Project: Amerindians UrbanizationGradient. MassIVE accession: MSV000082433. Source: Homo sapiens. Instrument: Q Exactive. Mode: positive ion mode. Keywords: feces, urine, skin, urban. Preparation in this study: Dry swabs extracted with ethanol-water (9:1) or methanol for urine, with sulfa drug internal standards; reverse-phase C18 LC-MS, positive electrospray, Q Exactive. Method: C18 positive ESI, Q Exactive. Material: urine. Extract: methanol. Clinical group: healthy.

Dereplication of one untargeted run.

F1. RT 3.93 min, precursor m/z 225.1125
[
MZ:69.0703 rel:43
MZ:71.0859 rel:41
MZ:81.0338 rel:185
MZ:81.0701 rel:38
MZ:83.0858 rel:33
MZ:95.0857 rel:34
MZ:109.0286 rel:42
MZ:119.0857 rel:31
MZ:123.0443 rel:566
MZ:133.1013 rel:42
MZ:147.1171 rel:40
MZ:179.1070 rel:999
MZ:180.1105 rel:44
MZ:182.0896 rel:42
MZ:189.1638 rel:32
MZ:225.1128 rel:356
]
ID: Likely formula C12H16O4 ([M+H]+, ion C12H17O4+).
Annotated peaks: m/z 225.1128 C12H17O4+ precursor; m/z 179.1070 C11H15O2+ loss of CH2O2; m/z 133.1013 C10H13+ loss of C2H4O4; m/z 123.0443 C7H7O2+ loss of C5H10O2; m/z 109.0286 C6H5O2+ loss of C6H12O2; m/z 81.0338 C5H5O+ loss of C7H12O3; m/z 71.0859 C5H11+ loss of C7H6O4; m/z 69.0703 C5H9+ loss of C7H8O4

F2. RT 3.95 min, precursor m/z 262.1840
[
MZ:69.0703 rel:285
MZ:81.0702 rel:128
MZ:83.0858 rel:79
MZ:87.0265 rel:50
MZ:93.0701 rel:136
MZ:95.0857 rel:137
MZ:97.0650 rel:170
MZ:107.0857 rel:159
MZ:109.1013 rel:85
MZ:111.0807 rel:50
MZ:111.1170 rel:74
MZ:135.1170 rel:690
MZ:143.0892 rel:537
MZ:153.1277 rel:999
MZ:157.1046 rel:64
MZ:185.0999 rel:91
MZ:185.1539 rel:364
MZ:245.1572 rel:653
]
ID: Best formula C13H27NO2S as [M+H]+; not identified further.
Annotated peaks: m/z 245.1572 C13H25O2S+ loss of NH3; m/z 185.1539 C11H21O2+ loss of C2H7NS; m/z 185.0999 C10H17OS+ loss of C3H11NO; m/z 157.1046 C9H17S+ loss of C4H11NO2; m/z 153.1277 C10H17O+ loss of C3H11NOS; m/z 143.0892 C8H15S+ loss of C5H13NO2; m/z 135.1170 C10H15+ loss of C3H13NO2S; m/z 111.1170 C8H15+ loss of C5H13NO2S; m/z 111.0807 C7H11O+ loss of C6H17NOS; m/z 109.1013 C8H13+ loss of C5H15NO2S; m/z 107.0857 C8H11+ loss of C5H17NO2S; m/z 97.0650 C6H9O+ loss of C7H19NOS; m/z 95.0857 C7H11+ loss of C6H17NO2S; m/z 93.0701 C7H9+ loss of C6H19NO2S; m/z 87.0265 C4H7S+ loss of C9H21NO2; m/z 83.0858 C6H11+ loss of C7H17NO2S; m/z 81.0702 C6H9+ loss of C7H19NO2S; m/z 69.0703 C5H9+ loss of C8H19NO2S

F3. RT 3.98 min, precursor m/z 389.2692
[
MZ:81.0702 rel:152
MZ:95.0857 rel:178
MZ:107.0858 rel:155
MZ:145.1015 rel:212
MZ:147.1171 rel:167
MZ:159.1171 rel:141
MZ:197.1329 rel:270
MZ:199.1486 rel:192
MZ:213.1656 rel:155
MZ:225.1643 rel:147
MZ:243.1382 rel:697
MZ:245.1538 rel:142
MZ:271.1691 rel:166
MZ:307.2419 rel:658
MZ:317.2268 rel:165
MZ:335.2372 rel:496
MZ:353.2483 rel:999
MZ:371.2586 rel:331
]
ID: Ion formula C24H37O4+; adduct and structure open. Class: Steroids and steroid derivatives.
Annotated peaks: m/z 371.2586 C24H35O3+ loss of H2O; m/z 353.2483 C24H33O2+ loss of 2 H2O; m/z 335.2372 C24H31O+ loss of 3 H2O; m/z 317.2268 C24H29+ loss of H8O4; m/z 307.2419 C23H31+ loss of CH6O4; m/z 271.1691 C18H23O2+ loss of C6H14O2; m/z 245.1538 C16H21O2+ loss of C8H16O2; m/z 243.1382 C16H19O2+ loss of C8H18O2; m/z 225.1643 C17H21+ loss of C7H16O4; m/z 199.1486 C15H19+ loss of C9H18O4; m/z 197.1329 C15H17+ loss of C9H20O4; m/z 159.1171 C12H15+; m/z 147.1171 C11H15+; m/z 145.1015 C11H13+; m/z 107.0858 C8H11+; m/z 95.0857 C7H11+; m/z 81.0702 C6H9+

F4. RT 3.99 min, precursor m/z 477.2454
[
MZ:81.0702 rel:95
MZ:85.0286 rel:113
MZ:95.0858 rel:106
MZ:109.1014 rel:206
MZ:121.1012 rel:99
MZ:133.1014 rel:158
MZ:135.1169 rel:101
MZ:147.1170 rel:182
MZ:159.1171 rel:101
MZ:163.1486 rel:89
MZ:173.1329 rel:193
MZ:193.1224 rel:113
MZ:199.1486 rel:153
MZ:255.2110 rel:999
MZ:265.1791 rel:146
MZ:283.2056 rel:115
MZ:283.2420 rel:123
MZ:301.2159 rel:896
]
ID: Ion formula C26H37O8+; adduct and structure open.
Annotated peaks: m/z 301.2159 C20H29O2+ loss of C6H8O6; m/z 283.2420 C21H31+ loss of C5H6O8; m/z 283.2056 C20H27O+ loss of C6H10O7; m/z 265.1791 C16H25O3+; m/z 255.2110 C19H27+; m/z 199.1486 C15H19+; m/z 193.1224 C12H17O2+; m/z 173.1329 C13H17+; m/z 163.1486 C12H19+; m/z 159.1171 C12H15+; m/z 147.1170 C11H15+; m/z 135.1169 C10H15+; m/z 133.1014 C10H13+; m/z 121.1012 C9H13+; m/z 109.1014 C8H13+; m/z 95.0858 C7H11+; m/z 85.0286 C4H5O2+; m/z 81.0702 C6H9+

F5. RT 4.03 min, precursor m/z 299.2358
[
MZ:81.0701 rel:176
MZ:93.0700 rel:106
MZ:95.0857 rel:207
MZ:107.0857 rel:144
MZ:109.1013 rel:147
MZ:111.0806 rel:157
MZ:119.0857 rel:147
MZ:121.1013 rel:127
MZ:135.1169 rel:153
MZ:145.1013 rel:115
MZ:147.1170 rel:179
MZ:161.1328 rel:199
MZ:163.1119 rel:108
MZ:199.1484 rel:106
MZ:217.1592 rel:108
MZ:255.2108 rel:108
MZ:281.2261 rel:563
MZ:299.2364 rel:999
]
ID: Ion formula C21H31O+; adduct and structure open.
Annotated peaks: m/z 299.2364 C21H31O+ precursor; m/z 281.2261 C21H29+ loss of H2O; m/z 255.2108 C19H27+ loss of C2H4O; m/z 217.1592 C15H21O+ loss of C6H10; m/z 199.1484 C15H19+ loss of C6H12O; m/z 163.1119 C11H15O+ loss of C10H16; m/z 161.1328 C12H17+ loss of C9H14O; m/z 147.1170 C11H15+ loss of C10H16O; m/z 145.1013 C11H13+ loss of C10H18O; m/z 135.1169 C10H15+ loss of C11H16O; m/z 121.1013 C9H13+ loss of C12H18O; m/z 119.0857 C9H11+ loss of C12H20O; m/z 111.0806 C7H11O+ loss of C14H20; m/z 109.1013 C8H13+ loss of C13H18O; m/z 107.0857 C8H11+ loss of C13H20O; m/z 95.0857 C7H11+; m/z 93.0700 C7H9+; m/z 81.0701 C6H9+

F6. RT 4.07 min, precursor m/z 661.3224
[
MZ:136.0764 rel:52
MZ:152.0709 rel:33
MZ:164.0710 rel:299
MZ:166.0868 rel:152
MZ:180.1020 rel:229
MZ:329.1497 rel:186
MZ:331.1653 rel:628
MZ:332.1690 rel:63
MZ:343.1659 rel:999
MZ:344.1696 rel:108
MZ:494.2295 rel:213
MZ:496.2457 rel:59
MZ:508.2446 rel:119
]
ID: Ion formula C36H45N4O8+; adduct and structure open. Class: Tetrapyrroles and derivatives.
Annotated peaks: m/z 508.2446 C28H34N3O6+ loss of C8H11NO2; m/z 496.2457 C27H34N3O6+ loss of C9H11NO2; m/z 494.2295 C27H32N3O6+ loss of C9H13NO2; m/z 343.1659 C19H23N2O4+; m/z 331.1653 C18H23N2O4+; m/z 329.1497 C18H21N2O4+; m/z 180.1020 C10H14NO2+; m/z 166.0868 C9H12NO2+; m/z 164.0710 C9H10NO2+; m/z 136.0764 C8H10NO+

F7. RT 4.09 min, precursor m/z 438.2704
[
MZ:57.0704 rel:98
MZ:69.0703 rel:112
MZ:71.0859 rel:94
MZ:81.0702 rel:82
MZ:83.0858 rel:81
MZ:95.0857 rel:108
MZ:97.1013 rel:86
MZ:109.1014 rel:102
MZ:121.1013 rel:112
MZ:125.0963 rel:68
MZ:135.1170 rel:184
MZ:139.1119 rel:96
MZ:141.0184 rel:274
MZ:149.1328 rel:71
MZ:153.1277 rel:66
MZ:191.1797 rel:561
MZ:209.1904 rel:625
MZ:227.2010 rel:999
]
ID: Likely formula C20H36O9 ([M+NH4]+, ion C20H40NO9+). Class: Fatty Acyls.
Annotated peaks: m/z 227.2010 C14H27O2+; m/z 209.1904 C14H25O+; m/z 191.1797 C14H23+; m/z 153.1277 C10H17O+; m/z 149.1328 C11H17+; m/z 141.0184 C6H5O4+; m/z 139.1119 C9H15O+; m/z 135.1170 C10H15+; m/z 125.0963 C8H13O+; m/z 121.1013 C9H13+; m/z 109.1014 C8H13+; m/z 97.1013 C7H13+; m/z 95.0857 C7H11+; m/z 83.0858 C6H11+; m/z 81.0702 C6H9+; m/z 71.0859 C5H11+; m/z 69.0703 C5H9+; m/z 57.0704 C4H9+

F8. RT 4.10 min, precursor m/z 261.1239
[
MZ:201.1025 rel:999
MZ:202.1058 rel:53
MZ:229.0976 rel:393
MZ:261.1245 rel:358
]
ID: Best ion formula, uncertain: C14H17N2O3+.
Annotated peaks: m/z 261.1245 C14H17N2O3+ precursor; m/z 229.0976 C13H13N2O2+ loss of CH4O; m/z 201.1025 C12H13N2O+ loss of C2H4O2

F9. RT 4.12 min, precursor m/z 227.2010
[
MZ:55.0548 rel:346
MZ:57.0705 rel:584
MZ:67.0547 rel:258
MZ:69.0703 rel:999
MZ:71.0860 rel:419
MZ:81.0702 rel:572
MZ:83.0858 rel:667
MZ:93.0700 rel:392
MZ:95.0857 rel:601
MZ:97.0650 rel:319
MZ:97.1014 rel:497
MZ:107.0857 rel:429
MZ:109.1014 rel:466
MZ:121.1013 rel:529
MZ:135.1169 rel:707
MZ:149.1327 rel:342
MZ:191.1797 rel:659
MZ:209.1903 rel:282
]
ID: Ion formula C14H27O2+; adduct and structure open. Possibly formed in the source.
Annotated peaks: m/z 209.1903 C14H25O+ loss of H2O; m/z 191.1797 C14H23+ loss of 2 H2O; m/z 149.1327 C11H17+ loss of C3H10O2; m/z 121.1013 C9H13+ loss of C5H14O2; m/z 109.1014 C8H13+ loss of C6H14O2; m/z 107.0857 C8H11+ loss of C6H16O2; m/z 97.1014 C7H13+ loss of C7H14O2; m/z 97.0650 C6H9O+ loss of C8H18O; m/z 95.0857 C7H11+ loss of C7H16O2; m/z 93.0700 C7H9+ loss of C7H18O2; m/z 83.0858 C6H11+ loss of C8H16O2; m/z 81.0702 C6H9+ loss of C8H18O2; m/z 71.0860 C5H11+ loss of C9H16O2; m/z 69.0703 C5H9+ loss of C9H18O2; m/z 67.0547 C5H7+ loss of C9H20O2; m/z 57.0705 C4H9+ loss of C10H18O2; m/z 55.0548 C4H7+ loss of C10H20O2

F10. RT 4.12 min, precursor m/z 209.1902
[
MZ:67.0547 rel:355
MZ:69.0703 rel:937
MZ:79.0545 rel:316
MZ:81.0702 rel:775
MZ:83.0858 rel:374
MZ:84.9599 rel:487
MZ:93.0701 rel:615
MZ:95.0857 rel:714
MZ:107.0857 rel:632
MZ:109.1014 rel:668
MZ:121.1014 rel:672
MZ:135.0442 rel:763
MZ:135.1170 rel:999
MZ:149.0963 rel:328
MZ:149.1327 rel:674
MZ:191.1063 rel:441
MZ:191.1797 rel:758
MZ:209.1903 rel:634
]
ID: Ion formula C14H25O+; adduct and structure open. Class: Fatty Acyls. Co-elutes with F7, which gives this ion as a fragment: possibly formed in the source.
Annotated peaks: m/z 209.1903 C14H25O+ precursor; m/z 191.1797 C14H23+ loss of H2O; m/z 149.1327 C11H17+ loss of C3H8O; m/z 135.1170 C10H15+ loss of C4H10O; m/z 121.1014 C9H13+ loss of C5H12O; m/z 109.1014 C8H13+ loss of C6H12O; m/z 107.0857 C8H11+ loss of C6H14O; m/z 95.0857 C7H11+ loss of C7H14O; m/z 93.0701 C7H9+ loss of C7H16O; m/z 83.0858 C6H11+ loss of C8H14O; m/z 81.0702 C6H9+ loss of C8H16O; m/z 79.0545 C6H7+ loss of C8H18O; m/z 69.0703 C5H9+ loss of C9H16O; m/z 67.0547 C5H7+ loss of C9H18O

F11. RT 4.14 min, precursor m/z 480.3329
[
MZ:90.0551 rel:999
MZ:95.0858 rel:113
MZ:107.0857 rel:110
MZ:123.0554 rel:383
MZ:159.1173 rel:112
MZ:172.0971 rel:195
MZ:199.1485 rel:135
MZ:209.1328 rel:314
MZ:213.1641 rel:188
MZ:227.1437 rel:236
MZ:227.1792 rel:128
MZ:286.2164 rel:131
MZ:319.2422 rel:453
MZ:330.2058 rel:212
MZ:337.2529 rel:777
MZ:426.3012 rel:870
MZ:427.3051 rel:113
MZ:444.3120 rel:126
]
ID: [M+H]+ of C27H45NO6: Ala-CA, CC(NC(=O)CCC(C)C1CCC2C3C(O)CC4CC(O)CCC4(C)C3CC(O)C12C)C(=O)O, or an isomer much like it. Class: Steroids and steroid derivatives.
Annotated peaks: m/z 444.3120 C27H42NO4+ loss of 2 H2O; m/z 426.3012 C27H40NO3+ loss of 3 H2O; m/z 337.2529 C24H33O+ loss of C3H13NO5; m/z 319.2422 C24H31+ loss of C3H15NO6; m/z 286.2164 C19H28NO+ loss of C8H18O5; m/z 227.1792 C17H23+; m/z 227.1437 C16H19O+; m/z 213.1641 C16H21+; m/z 209.1328 C16H17+; m/z 199.1485 C15H19+; m/z 172.0971 C8H14NO3+; m/z 159.1173 C12H15+; m/z 107.0857 C8H11+; m/z 95.0858 C7H11+; m/z 90.0551 C3H8NO2+
Chance of each structure for C27H45NO6 [M+H]+: Ala-CA, CC(NC(=O)CCC(C)C1CCC2C3C(O)CC4CC(O)CCC4(C)C3CC(O)C12C)C(=O)O 0.17; CC(CCC(=O)NCCC(=O)O)C1CCC2C3C(O)CC4CC(O)CCC4(C)C3CC(O)C12C 0.03; other 0.80

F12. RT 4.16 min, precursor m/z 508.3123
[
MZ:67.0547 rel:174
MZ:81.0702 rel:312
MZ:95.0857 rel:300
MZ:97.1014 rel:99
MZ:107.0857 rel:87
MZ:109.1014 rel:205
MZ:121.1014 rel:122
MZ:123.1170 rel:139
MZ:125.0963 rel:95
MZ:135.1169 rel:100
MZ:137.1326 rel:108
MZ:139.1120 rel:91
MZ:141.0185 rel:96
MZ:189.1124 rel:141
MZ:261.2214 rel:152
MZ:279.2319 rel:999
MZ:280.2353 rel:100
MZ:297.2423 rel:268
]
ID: Likely formula C24H42O10 ([M+NH4]+, ion C24H46NO10+). Class: Fatty Acyls.
Annotated peaks: m/z 297.2423 C18H33O3+; m/z 279.2319 C18H31O2+; m/z 261.2214 C18H29O+; m/z 189.1124 C9H17O4+; m/z 141.0185 C6H5O4+; m/z 139.1120 C9H15O+; m/z 137.1326 C10H17+; m/z 135.1169 C10H15+; m/z 125.0963 C8H13O+; m/z 123.1170 C9H15+; m/z 121.1014 C9H13+; m/z 109.1014 C8H13+; m/z 107.0857 C8H11+; m/z 97.1014 C7H13+; m/z 95.0857 C7H11+; m/z 81.0702 C6H9+; m/z 67.0547 C5H7+
Chance of each structure for C24H42O10 [M+NH4]+: 12-Hydroxy-13-O-glucuronoside-octadec-9Z-enoate, CCCCCC(O)C(CC=CCCCCCCCC(=O)O)OC1OC(C(=O)O)C(O)C(O)C1O 0.11; 12-O-Glucuronoside-13-hydroxyoctadec-9Z-enoate, CCCCCC(OC1OC(C(=O)O)C(O)C(O)C1O)C(O)CC=CCCCCCCCC(=O)O 0.11; 9-Hydroxy-10-O-glucuronoside-12Z-octadecenoate, CCCCCC=CCC(OC1OC(C(=O)O)C(O)C(O)C1O)C(O)CCCCCCCC(=O)O 0.06; 10-Hydroxy-octadec-12Z-enoate-9-glucuronide, CCCCCC=CCC(O)C(CCCCCCCC(=O)O)OC1OC(C(=O)O)C(O)C(O)C1O 0.04; other 0.68

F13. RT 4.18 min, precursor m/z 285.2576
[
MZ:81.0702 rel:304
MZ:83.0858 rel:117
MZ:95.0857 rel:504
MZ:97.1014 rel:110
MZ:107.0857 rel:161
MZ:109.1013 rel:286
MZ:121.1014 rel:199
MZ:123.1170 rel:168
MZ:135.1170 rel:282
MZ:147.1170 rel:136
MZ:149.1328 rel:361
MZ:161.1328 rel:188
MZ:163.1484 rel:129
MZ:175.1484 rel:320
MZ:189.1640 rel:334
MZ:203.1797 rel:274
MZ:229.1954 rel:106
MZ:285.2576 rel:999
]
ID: Ion formula C21H33+; adduct and structure open. Class: Steroids and steroid derivatives.
Annotated peaks: m/z 285.2576 C21H33+ precursor; m/z 229.1954 C17H25+ loss of C4H8; m/z 203.1797 C15H23+ loss of C6H10; m/z 189.1640 C14H21+ loss of C7H12; m/z 175.1484 C13H19+ loss of C8H14; m/z 163.1484 C12H19+ loss of C9H14; m/z 161.1328 C12H17+ loss of C9H16; m/z 149.1328 C11H17+ loss of C10H16; m/z 147.1170 C11H15+ loss of C10H18; m/z 135.1170 C10H15+ loss of C11H18; m/z 123.1170 C9H15+ loss of C12H18; m/z 121.1014 C9H13+ loss of C12H20; m/z 109.1013 C8H13+ loss of C13H20; m/z 107.0857 C8H11+ loss of C13H22; m/z 97.1014 C7H13+ loss of C14H20; m/z 95.0857 C7H11+ loss of C14H22; m/z 83.0858 C6H11+; m/z 81.0702 C6H9+
Chance of each structure: pregnanediol, CC(O)C1CCC2C3CCC4CC(O)CCC4(C)C3CCC12C as [M+H-2H2O]+ 0.46; 5alpha-pregnene-3beta-ol, C=CC1CCC2C3CCC4CC(O)CCC4(C)C3CCC12C as [M+H-H2O]+ 0.04; other 0.50

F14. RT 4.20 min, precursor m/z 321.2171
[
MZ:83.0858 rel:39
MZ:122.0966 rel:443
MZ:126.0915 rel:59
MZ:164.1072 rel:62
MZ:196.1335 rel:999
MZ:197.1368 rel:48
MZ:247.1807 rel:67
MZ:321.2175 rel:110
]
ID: Likely formula C18H28N2O3 ([M+H]+, ion C18H29N2O3+).
Annotated peaks: m/z 321.2175 C18H29N2O3+ precursor; m/z 247.1807 C15H23N2O+ loss of C3H6O2; m/z 196.1335 C11H18NO2+ loss of C7H11NO; m/z 164.1072 C10H14NO+ loss of C8H15NO2; m/z 126.0915 C7H12NO+ loss of C11H17NO2; m/z 122.0966 C8H12N+ loss of C10H17NO3

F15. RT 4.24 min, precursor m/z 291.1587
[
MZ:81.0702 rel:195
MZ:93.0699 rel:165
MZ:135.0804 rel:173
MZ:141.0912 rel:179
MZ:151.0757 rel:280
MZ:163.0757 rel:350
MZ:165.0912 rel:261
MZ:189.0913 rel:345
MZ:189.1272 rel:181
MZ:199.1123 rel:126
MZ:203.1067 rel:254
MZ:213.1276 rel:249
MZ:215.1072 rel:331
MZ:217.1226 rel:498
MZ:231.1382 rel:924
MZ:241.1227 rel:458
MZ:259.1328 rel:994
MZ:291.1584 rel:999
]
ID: Likely formula C17H22O4 ([M+H]+, ion C17H23O4+).
Annotated peaks: m/z 291.1584 C17H23O4+ precursor; m/z 259.1328 C16H19O3+ loss of CH4O; m/z 241.1227 C16H17O2+ loss of CH6O2; m/z 231.1382 C15H19O2+ loss of C2H4O2; m/z 217.1226 C14H17O2+ loss of C3H6O2; m/z 215.1072 C14H15O2+ loss of C3H8O2; m/z 213.1276 C15H17O+ loss of C2H6O3; m/z 203.1067 C13H15O2+ loss of C4H8O2; m/z 199.1123 C14H15O+ loss of C3H8O3; m/z 189.1272 C13H17O+ loss of C4H6O3; m/z 189.0913 C12H13O2+ loss of C5H10O2; m/z 165.0912 C10H13O2+ loss of C7H10O2; m/z 163.0757 C10H11O2+ loss of C7H12O2; m/z 151.0757 C9H11O2+ loss of C8H12O2; m/z 141.0912 C8H13O2+ loss of C9H10O2; m/z 135.0804 C9H11O+ loss of C8H12O3; m/z 93.0699 C7H9+ loss of C10H14O4; m/z 81.0702 C6H9+
Chance of each structure for C17H22O4 [M+H]+: COC(=O)CCC(C)=CCC1=C(C)C(=O)C(C)=C(C)C1=O 0.25; CC(=CCCC(=O)O)CCC1=C(C)C(=O)C(C)=C(C)C1=O 0.05; COC(=O)C1CCC(C2=C(C)C(=O)C(C)=C(C)C2=O)CC1 0.04; other 0.66

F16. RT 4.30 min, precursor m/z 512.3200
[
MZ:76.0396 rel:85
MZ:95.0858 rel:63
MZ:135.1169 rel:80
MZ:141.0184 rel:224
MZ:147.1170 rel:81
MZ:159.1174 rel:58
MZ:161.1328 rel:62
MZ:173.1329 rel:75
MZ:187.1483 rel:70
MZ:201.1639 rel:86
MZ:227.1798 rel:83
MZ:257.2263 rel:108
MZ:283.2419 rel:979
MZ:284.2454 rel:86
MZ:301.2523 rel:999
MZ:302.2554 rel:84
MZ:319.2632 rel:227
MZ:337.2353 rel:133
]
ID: Likely formula C27H42O8 ([M+NH4]+, ion C27H46NO8+). Class: Steroids and steroid derivatives.
Annotated peaks: m/z 319.2632 C21H35O2+ loss of C6H11NO6; m/z 301.2523 C21H33O+; m/z 283.2419 C21H31+; m/z 257.2263 C19H29+; m/z 227.1798 C17H23+; m/z 201.1639 C15H21+; m/z 187.1483 C14H19+; m/z 173.1329 C13H17+; m/z 161.1328 C12H17+; m/z 159.1174 C12H15+; m/z 147.1170 C11H15+; m/z 141.0184 C6H5O4+; m/z 135.1169 C10H15+; m/z 95.0858 C7H11+
Chance of each structure for C27H42O8 [M+NH4]+: CC(=O)C1CCC2C3CCC4CC(OC5OC(C(=O)O)C(O)C(O)C5O)CCC4(C)C3CCC12C (in silico) 0.19; other 0.81

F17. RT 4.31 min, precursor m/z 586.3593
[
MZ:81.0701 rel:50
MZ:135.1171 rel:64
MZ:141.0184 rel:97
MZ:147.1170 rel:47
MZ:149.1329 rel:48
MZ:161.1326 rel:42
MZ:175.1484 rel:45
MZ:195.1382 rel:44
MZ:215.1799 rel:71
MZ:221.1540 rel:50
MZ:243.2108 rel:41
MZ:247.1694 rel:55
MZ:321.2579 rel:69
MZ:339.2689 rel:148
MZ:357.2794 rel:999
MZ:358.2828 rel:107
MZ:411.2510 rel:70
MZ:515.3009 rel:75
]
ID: Likely formula C30H48O10 ([M+NH4]+, ion C30H52NO10+). Class: Steroids and steroid derivatives.
Annotated peaks: m/z 515.3009 C30H43O7+ loss of H9NO3; m/z 357.2794 C24H37O2+; m/z 321.2579 C24H33+; m/z 247.1694 C16H23O2+; m/z 243.2108 C18H27+; m/z 221.1540 C14H21O2+; m/z 215.1799 C16H23+; m/z 195.1382 C12H19O2+; m/z 175.1484 C13H19+; m/z 161.1326 C12H17+; m/z 149.1329 C11H17+; m/z 147.1170 C11H15+; m/z 141.0184 C6H5O4+; m/z 135.1171 C10H15+; m/z 81.0701 C6H9+
Chance of each structure for C30H48O10 [M+NH4]+: CC(CCC(=O)O)C1CCC2C3C(O)CC4CC(OC5OC(C(=O)O)C(O)C(O)C5O)CCC4(C)C3CCC12C 0.14; chenodeoxycholoyl-24-O-(beta-glucuronate), CC(CCC(=O)OC1OC(C(=O)O)C(O)C(O)C1O)C1CCC2C3C(O)CC4CC(O)CCC4(C)C3CCC12C 0.11; hyodeoxycholate 6-O-(beta-glucuronate), CC(CCC(=O)O)C1CCC2C3CC(OC4OC(C(=O)O)C(O)C(O)C4O)C4CC(O)CCC4(C)C3CCC12C 0.06; deoxycholic acid 3-glucuronide, CC(CCC(=O)O)C1CCC2C3CCC4CC(OC5OC(C(=O)O)C(O)C(O)C5O)CCC4(C)C3CC(O)C12C 0.05; other 0.64

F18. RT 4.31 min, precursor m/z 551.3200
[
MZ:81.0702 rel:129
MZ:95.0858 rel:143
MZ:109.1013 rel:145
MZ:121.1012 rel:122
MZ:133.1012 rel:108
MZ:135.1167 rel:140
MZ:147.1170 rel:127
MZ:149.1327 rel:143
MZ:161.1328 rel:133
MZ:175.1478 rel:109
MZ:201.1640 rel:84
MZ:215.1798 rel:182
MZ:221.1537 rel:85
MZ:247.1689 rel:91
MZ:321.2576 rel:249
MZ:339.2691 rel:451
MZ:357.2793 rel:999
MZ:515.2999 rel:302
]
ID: Ion formula C30H47O9+; adduct and structure open. Class: Steroids and steroid derivatives.
Annotated peaks: m/z 515.2999 C30H43O7+ loss of 2 H2O; m/z 357.2793 C24H37O2+ loss of C6H10O7; m/z 339.2691 C24H35O+; m/z 321.2576 C24H33+; m/z 247.1689 C16H23O2+; m/z 221.1537 C14H21O2+; m/z 215.1798 C16H23+; m/z 201.1640 C15H21+; m/z 175.1478 C13H19+; m/z 161.1328 C12H17+; m/z 149.1327 C11H17+; m/z 147.1170 C11H15+; m/z 135.1167 C10H15+; m/z 133.1012 C10H13+; m/z 121.1012 C9H13+; m/z 109.1013 C8H13+; m/z 95.0858 C7H11+; m/z 81.0702 C6H9+

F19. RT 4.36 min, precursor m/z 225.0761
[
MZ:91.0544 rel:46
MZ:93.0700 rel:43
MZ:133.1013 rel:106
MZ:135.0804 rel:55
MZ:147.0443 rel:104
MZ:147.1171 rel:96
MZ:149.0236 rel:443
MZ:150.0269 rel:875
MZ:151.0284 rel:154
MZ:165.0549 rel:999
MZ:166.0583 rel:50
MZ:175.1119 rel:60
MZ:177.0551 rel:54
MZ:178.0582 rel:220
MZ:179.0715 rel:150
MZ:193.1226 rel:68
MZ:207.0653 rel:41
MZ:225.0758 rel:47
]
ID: Ion formula C11H13O5+; adduct and structure open.
Annotated peaks: m/z 225.0758 C11H13O5+ precursor; m/z 207.0653 C11H11O4+ loss of H2O; m/z 179.0715 C10H11O3+ loss of CH2O2; m/z 177.0551 C10H9O3+ loss of CH4O2; m/z 165.0549 C9H9O3+ loss of C2H4O2; m/z 149.0236 C8H5O3+ loss of C3H8O2; m/z 147.0443 C9H7O2+ loss of C2H6O3; m/z 135.0804 C9H11O+ loss of C2H2O4; m/z 93.0700 C7H9+ loss of C4H4O5; m/z 91.0544 C7H7+ loss of C4H6O5

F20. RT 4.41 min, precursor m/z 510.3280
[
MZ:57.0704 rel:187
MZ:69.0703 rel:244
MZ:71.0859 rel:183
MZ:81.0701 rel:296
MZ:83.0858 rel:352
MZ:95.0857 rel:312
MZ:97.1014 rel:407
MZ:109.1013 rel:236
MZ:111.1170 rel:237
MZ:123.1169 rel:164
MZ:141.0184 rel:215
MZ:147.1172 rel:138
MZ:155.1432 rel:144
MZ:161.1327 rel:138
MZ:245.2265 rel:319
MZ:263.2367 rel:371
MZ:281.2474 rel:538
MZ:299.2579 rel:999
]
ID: Likely formula C24H44O10 ([M+NH4]+, ion C24H48NO10+).
Annotated peaks: m/z 299.2579 C18H35O3+; m/z 281.2474 C18H33O2+; m/z 263.2367 C18H31O+; m/z 245.2265 C18H29+; m/z 161.1327 C12H17+; m/z 155.1432 C10H19O+; m/z 147.1172 C11H15+; m/z 141.0184 C6H5O4+; m/z 123.1169 C9H15+; m/z 111.1170 C8H15+; m/z 109.1013 C8H13+; m/z 97.1014 C7H13+; m/z 95.0857 C7H11+; m/z 83.0858 C6H11+; m/z 81.0701 C6H9+; m/z 71.0859 C5H11+; m/z 69.0703 C5H9+; m/z 57.0704 C4H9+

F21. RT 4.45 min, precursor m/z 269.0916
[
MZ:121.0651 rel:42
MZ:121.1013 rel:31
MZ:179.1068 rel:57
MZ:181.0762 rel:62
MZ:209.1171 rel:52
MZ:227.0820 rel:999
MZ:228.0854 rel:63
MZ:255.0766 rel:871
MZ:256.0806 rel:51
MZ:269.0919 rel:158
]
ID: Likely formula C15H12N2O3 ([M+H]+, ion C15H13N2O3+). Class: Harmala alkaloids.
Annotated peaks: m/z 269.0919 C15H13N2O3+ precursor; m/z 255.0766 C14H11N2O3+ loss of CH2; m/z 227.0820 C13H11N2O2+ loss of C2H2O; m/z 181.0762 C12H9N2+ loss of C3H4O3; m/z 121.0651 C8H9O+ loss of C7H4N2O2
Chance of each structure for C15H12N2O3 [M+H]+: COC(=O)c1cc2c([nH]c3ccccc32)c(C(C)=O)n1 0.25; COC(=O)c1cc2c([nH]c3ccccc32)c(C=CO)n1 (in silico) 0.05; COC(=O)c1nc(C=O)c2[nH]c3ccccc3c2c1C 0.05; other 0.65

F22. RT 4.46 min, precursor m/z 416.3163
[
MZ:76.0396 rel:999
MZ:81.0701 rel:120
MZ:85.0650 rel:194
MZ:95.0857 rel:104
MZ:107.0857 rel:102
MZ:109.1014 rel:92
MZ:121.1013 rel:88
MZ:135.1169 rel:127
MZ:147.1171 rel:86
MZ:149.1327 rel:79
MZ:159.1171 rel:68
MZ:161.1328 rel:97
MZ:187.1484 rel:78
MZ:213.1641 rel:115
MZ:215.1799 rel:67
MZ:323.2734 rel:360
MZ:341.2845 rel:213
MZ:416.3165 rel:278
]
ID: Ion formula C26H42NO3+; adduct and structure open. Class: Steroids and steroid derivatives.
Annotated peaks: m/z 416.3165 C26H42NO3+ precursor; m/z 341.2845 C24H37O+ loss of C2H5NO2; m/z 323.2734 C24H35+ loss of C2H7NO3; m/z 215.1799 C16H23+; m/z 213.1641 C16H21+; m/z 187.1484 C14H19+; m/z 161.1328 C12H17+; m/z 159.1171 C12H15+; m/z 149.1327 C11H17+; m/z 147.1171 C11H15+; m/z 135.1169 C10H15+; m/z 121.1013 C9H13+; m/z 109.1014 C8H13+; m/z 107.0857 C8H11+; m/z 95.0857 C7H11+; m/z 85.0650 C5H9O+; m/z 81.0701 C6H9+; m/z 76.0396 C2H6NO2+

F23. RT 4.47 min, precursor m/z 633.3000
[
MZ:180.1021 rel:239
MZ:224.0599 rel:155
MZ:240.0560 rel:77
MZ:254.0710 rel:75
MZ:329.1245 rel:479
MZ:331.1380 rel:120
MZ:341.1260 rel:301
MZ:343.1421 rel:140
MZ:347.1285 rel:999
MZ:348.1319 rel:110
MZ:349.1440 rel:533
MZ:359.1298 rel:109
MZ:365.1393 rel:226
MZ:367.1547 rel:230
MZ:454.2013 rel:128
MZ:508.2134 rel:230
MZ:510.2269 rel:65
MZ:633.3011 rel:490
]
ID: Not annotated.

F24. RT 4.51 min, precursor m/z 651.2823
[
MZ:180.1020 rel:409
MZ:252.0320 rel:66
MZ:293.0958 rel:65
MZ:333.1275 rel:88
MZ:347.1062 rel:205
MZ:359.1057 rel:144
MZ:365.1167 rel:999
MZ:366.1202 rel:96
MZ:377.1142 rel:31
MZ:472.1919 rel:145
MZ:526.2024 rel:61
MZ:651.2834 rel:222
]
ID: No confident match or formula.

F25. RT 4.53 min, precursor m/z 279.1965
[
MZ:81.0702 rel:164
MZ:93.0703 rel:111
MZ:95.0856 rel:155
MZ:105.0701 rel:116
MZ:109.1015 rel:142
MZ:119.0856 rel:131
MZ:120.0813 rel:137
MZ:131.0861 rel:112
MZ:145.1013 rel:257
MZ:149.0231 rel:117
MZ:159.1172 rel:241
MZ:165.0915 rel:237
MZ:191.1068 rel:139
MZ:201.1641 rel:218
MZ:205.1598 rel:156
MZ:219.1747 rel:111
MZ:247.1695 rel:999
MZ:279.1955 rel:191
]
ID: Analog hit: Methyl jasmonate | CCC=CCC1C(=O)CCC1CC(=O)OC | [M+H]+ | delta +54.0470 | +C4H6. (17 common, 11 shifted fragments) That gives C17H26O3 ([M+H]+). Treat the relationship as a lead only.
Annotated peaks: m/z 279.1955 C17H27O3+ precursor; m/z 247.1695 C16H23O2+ loss of CH4O; m/z 219.1747 C15H23O+ loss of C2H4O2; m/z 205.1598 C14H21O+ loss of C3H6O2; m/z 201.1641 C15H21+ loss of C2H6O3; m/z 191.1068 C12H15O2+ loss of C5H12O; m/z 165.0915 C10H13O2+ loss of C7H14O; m/z 159.1172 C12H15+ loss of C5H12O3; m/z 145.1013 C11H13+ loss of C6H14O3; m/z 131.0861 C10H11+ loss of C7H16O3; m/z 119.0856 C9H11+ loss of C8H16O3; m/z 109.1015 C8H13+ loss of C9H14O3; m/z 105.0701 C8H9+ loss of C9H18O3; m/z 95.0856 C7H11+ loss of C10H16O3; m/z 93.0703 C7H9+ loss of C10H18O3; m/z 81.0702 C6H9+ loss of C11H18O3

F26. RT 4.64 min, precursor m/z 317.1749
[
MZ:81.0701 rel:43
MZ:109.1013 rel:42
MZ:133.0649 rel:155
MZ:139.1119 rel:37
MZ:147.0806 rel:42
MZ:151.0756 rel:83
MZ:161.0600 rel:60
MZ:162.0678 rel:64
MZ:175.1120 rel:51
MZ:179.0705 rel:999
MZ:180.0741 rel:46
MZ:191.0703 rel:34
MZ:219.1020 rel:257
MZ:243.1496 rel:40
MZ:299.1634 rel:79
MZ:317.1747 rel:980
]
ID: Ion formula C19H25O4+; adduct and structure open.
Annotated peaks: m/z 317.1747 C19H25O4+ precursor; m/z 299.1634 C19H23O3+ loss of H2O; m/z 219.1020 C13H15O3+ loss of C6H10O; m/z 179.0705 C10H11O3+ loss of C9H14O; m/z 175.1120 C12H15O+ loss of C7H10O3; m/z 161.0600 C10H9O2+ loss of C9H16O2; m/z 151.0756 C9H11O2+ loss of C10H14O2; m/z 147.0806 C10H11O+ loss of C9H14O3; m/z 133.0649 C9H9O+ loss of C10H16O3; m/z 109.1013 C8H13+; m/z 81.0701 C6H9+

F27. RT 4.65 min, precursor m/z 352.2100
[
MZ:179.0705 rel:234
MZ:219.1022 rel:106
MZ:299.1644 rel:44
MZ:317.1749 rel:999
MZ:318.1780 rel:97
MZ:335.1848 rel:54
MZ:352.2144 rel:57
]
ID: Likely formula C19H26O5 ([M+NH4]+, ion C19H30NO5+).
Annotated peaks: m/z 352.2144 C19H30NO5+ precursor; m/z 335.1848 C19H27O5+ loss of NH3; m/z 317.1749 C19H25O4+ loss of H2O + NH3; m/z 299.1644 C19H23O3+ loss of 2 H2O + NH3; m/z 219.1022 C13H15O3+ loss of C6H15NO2; m/z 179.0705 C10H11O3+ loss of C9H19NO2

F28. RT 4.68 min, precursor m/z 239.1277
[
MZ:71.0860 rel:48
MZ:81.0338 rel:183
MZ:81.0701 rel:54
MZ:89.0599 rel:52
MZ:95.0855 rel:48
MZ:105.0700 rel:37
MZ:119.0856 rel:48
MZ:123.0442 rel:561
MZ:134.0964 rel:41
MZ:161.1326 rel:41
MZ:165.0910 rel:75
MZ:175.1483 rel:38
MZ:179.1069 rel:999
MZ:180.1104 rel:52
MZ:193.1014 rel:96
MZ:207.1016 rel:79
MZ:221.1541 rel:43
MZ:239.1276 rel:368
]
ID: Likely formula C13H18O4 ([M+H]+, ion C13H19O4+).
Annotated peaks: m/z 239.1276 C13H19O4+ precursor; m/z 207.1016 C12H15O3+ loss of CH4O; m/z 179.1069 C11H15O2+ loss of C2H4O2; m/z 165.0910 C10H13O2+ loss of C3H6O2; m/z 161.1326 C12H17+ loss of CH2O4; m/z 123.0442 C7H7O2+ loss of C6H12O2; m/z 119.0856 C9H11+ loss of C4H8O4; m/z 95.0855 C7H11+ loss of C6H8O4; m/z 89.0599 C4H9O2+ loss of C9H10O2; m/z 81.0701 C6H9+ loss of C7H10O4; m/z 81.0338 C5H5O+ loss of C8H14O3; m/z 71.0860 C5H11+ loss of C8H8O4

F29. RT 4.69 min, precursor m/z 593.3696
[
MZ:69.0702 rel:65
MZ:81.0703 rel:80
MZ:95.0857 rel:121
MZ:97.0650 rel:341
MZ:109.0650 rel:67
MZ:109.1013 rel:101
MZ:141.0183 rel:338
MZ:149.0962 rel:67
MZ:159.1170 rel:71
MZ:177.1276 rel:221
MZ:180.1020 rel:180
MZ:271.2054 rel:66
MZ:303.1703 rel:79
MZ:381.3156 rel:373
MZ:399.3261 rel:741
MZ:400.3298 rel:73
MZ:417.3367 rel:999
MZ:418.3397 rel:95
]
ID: Likely formula C33H52O9 ([M+H]+, ion C33H53O9+). Class: Steroids and steroid derivatives.
Annotated peaks: m/z 417.3367 C27H45O3+ loss of C6H8O6; m/z 399.3261 C27H43O2+ loss of C6H10O7; m/z 381.3156 C27H41O+; m/z 271.2054 C19H27O+; m/z 177.1276 C12H17O+; m/z 159.1170 C12H15+; m/z 149.0962 C10H13O+; m/z 141.0183 C6H5O4+; m/z 109.1013 C8H13+; m/z 109.0650 C7H9O+; m/z 97.0650 C6H9O+; m/z 95.0857 C7H11+; m/z 81.0703 C6H9+; m/z 69.0702 C5H9+
